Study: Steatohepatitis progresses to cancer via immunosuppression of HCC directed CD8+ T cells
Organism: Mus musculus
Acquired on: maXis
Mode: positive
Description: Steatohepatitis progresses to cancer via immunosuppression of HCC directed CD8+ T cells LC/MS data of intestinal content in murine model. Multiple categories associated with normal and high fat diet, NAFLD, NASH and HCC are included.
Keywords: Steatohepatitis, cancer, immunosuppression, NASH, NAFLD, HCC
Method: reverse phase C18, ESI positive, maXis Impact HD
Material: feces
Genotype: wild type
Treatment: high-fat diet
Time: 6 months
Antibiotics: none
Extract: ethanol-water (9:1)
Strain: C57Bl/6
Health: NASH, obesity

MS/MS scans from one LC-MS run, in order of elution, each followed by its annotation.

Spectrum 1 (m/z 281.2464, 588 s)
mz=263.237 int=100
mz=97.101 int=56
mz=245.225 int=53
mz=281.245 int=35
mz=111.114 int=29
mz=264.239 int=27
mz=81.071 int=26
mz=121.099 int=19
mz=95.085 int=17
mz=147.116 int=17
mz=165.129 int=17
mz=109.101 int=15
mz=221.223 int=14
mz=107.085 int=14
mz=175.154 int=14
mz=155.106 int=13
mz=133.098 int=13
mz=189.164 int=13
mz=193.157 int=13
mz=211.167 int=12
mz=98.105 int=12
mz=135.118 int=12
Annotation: The ion is C18H33O2+. Class: Fatty Acyls.
Fragment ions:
  81.071 = C6H9+
  95.085 = C7H11+
  97.101 = C7H13+
  107.085 = C8H11+
  109.101 = C8H13+
  121.099 = C9H13+
  147.116 = C11H15+
  155.106 = C9H15O2+
  193.157 = C13H21O+ (C5H12O lost)
  211.167 = C13H23O2+ (C5H10 lost)
  245.225 = C18H29+ (2 H2O lost)
  263.237 = C18H31O+ (H2O lost)
  281.245 = C18H33O2+ precursor

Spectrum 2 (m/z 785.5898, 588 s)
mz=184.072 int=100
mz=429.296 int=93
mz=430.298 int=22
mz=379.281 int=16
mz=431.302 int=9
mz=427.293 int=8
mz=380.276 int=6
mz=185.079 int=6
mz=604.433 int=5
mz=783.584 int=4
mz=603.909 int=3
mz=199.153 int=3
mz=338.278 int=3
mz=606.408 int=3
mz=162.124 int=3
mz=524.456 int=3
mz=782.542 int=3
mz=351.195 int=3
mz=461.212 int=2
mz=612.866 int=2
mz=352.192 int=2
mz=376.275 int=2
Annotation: Unknown.

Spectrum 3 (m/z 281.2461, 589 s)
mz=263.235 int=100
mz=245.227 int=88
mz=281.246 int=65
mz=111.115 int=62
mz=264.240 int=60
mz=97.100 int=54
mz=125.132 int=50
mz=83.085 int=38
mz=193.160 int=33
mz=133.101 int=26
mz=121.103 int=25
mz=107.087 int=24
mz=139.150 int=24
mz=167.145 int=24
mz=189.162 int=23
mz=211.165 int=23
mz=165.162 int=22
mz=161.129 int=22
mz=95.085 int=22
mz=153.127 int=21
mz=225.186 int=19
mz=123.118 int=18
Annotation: The ion is C18H33O2+. Class: Fatty Acyls.
Fragment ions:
  83.085 = C6H11+
  95.085 = C7H11+
  97.100 = C7H13+
  107.087 = C8H11+
  111.115 = C8H15+
  125.132 = C9H17+
  133.101 = C10H13+
  153.127 = C10H17O+
  165.162 = C12H21+
  193.160 = C13H21O+ (C5H12O lost)
  225.186 = C14H25O2+ (C4H8 lost)
  245.227 = C18H29+ (2 H2O lost)
  263.235 = C18H31O+ (H2O lost)
  281.246 = C18H33O2+ precursor

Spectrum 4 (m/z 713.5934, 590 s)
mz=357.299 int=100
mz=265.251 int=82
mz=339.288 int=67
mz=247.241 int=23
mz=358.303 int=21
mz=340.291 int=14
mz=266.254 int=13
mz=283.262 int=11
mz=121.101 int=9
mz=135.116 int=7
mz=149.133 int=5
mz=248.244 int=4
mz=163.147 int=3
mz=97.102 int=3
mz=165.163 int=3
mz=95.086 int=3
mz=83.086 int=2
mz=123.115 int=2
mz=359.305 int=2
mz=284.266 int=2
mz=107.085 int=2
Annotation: The ion is C42H81O8+.
Fragment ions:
  121.101 = C9H13+
  135.116 = C10H15+
  149.133 = C11H17+
  247.241 = C18H31+
  265.251 = C18H33O+
  283.262 = C18H35O2+
  339.288 = C21H39O3+
  357.299 = C21H41O4+

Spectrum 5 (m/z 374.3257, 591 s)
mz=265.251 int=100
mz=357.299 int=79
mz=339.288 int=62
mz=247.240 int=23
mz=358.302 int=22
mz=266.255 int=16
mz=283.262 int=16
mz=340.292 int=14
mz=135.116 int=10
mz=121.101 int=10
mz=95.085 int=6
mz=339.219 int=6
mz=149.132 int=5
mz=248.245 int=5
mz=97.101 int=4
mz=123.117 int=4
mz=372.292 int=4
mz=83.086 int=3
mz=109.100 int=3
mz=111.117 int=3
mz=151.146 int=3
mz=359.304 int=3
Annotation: Lipid MG 18:1 (C21H40O4, [M+NH4]+); chains and positions are not fixed.
Fragment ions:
  95.085 = C7H11+
  97.101 = C7H13+
  121.101 = C9H13+
  135.116 = C10H15+
  149.132 = C11H17+
  247.240 = C18H31+
  265.251 = C18H33O+
  283.262 = C18H35O2+ (C3H9NO2 lost)
  339.288 = C21H39O3+ (H2O + NH3 lost)
  357.299 = C21H41O4+ (NH3 lost)

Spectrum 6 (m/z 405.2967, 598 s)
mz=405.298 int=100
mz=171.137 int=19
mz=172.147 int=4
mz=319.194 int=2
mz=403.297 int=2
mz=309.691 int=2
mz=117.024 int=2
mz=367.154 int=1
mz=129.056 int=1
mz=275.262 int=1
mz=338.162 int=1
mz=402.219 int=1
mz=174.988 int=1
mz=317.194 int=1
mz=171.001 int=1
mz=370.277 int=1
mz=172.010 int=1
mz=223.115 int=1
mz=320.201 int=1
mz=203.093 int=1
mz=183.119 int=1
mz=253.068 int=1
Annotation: Unknown.

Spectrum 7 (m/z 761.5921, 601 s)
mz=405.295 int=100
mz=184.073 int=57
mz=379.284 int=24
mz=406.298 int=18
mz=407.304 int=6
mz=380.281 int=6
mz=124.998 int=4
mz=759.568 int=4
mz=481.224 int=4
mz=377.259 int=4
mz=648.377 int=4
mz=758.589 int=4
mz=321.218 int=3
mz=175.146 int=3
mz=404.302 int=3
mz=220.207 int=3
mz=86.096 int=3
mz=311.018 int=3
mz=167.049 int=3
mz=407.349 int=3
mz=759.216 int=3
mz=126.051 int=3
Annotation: Unknown.

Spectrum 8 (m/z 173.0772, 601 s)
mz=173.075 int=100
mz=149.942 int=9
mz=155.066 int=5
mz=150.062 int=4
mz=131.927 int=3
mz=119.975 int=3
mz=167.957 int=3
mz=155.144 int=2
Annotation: No annotation.

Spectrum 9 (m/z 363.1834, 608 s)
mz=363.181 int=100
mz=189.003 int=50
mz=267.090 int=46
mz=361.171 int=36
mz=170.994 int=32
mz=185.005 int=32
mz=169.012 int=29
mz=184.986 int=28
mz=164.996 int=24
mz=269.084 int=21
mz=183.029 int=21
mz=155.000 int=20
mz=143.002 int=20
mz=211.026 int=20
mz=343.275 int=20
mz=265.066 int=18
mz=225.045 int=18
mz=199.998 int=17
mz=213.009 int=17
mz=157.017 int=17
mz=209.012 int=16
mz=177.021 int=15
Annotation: Unassigned.

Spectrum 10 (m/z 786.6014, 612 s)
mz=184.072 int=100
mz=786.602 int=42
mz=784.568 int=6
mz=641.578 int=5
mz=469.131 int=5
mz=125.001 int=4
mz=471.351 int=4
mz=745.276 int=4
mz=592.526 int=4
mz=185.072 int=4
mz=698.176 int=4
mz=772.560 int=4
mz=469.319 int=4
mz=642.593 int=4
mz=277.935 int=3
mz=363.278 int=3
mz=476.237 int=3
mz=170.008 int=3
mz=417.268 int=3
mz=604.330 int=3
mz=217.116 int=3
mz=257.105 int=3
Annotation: Level 3: PC 36:2 | C44H84NO8P | [M+H]+.
Fragment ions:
  125.001 = C2H6O4P+
  184.072 = C5H15NO4P+
  592.526 = C37H70NO4+
  786.602 = C44H85NO8P+ precursor

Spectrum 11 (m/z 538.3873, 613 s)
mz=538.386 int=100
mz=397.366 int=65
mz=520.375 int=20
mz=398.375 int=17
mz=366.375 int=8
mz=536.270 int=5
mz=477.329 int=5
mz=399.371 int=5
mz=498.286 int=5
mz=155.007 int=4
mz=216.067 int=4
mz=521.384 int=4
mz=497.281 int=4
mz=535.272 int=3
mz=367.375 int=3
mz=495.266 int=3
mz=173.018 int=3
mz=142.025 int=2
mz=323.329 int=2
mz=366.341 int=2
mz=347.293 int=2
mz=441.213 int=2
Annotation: Level 3: LPE 22:0 | C27H56NO7P | [M+H]+.
Fragment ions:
  366.375 = C24H48NO+
  397.366 = C25H49O3+
  477.329 = C25H50O6P+ (C2H7NO lost)
  520.375 = C27H55NO6P+ (H2O lost)
  538.386 = C27H57NO7P+ precursor

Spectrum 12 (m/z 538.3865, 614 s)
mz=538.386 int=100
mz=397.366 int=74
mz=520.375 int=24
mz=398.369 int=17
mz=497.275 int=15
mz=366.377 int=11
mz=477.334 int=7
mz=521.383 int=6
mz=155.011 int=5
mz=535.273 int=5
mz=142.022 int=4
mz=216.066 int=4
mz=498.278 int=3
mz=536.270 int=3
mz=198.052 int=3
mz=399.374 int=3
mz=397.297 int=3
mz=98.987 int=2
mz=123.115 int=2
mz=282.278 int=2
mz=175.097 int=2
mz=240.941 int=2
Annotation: Level 3: LPE 22:0 | C27H56NO7P | [M+H]+. Branching and the place of the chain on the backbone are not determined.
Fragment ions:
  155.011 = C3H8O5P+
  397.366 = C25H49O3+
  477.334 = C25H50O6P+ (C2H7NO lost)
  520.375 = C27H55NO6P+ (H2O lost)
  538.386 = C27H57NO7P+ precursor
